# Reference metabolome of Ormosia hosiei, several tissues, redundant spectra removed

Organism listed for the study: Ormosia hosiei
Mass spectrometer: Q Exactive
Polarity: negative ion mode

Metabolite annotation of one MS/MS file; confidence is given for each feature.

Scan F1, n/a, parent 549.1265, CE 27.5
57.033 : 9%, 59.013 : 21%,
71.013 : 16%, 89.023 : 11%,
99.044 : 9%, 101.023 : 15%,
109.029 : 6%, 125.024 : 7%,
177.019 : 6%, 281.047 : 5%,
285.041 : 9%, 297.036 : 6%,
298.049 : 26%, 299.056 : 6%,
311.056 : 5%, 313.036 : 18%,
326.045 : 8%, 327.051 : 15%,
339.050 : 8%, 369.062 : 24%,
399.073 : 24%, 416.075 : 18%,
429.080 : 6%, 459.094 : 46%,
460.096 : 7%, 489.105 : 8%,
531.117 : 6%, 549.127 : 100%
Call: Ion formula C25H25O14-; adduct and structure open.
Fragment ions: 99.044 C5H7O2- | 125.024 C6H5O3- | 177.019 C9H5O4- | 281.047 C16H9O5- | 285.041 C15H9O6- | 298.049 C16H10O6-• | 299.056 C16H11O6- | 311.056 C17H11O6- | 313.036 C16H9O7- | 326.045 C17H10O7-• | 327.051 C17H11O7- | 339.050 C18H11O7- | 369.062 C19H13O8- | 399.073 C20H15O9- | 416.075 C20H16O10-• | 459.094 C22H19O11- (C3H6O3 lost) | 489.105 C23H21O12- (C2H4O2 lost) | 531.117 C25H23O13- (H2O lost) | 549.127 precursor

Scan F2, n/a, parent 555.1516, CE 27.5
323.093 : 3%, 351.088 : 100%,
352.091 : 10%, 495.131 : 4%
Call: Likely formula C28H28O12 ([M-H]-, ion C28H27O12-).
Fragment ions: 351.088 C20H15O6-

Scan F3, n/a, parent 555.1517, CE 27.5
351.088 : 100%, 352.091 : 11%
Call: Likely formula C28H28O12 ([M-H]-, ion C28H27O12-).
Fragment ions: 351.088 C20H15O6-
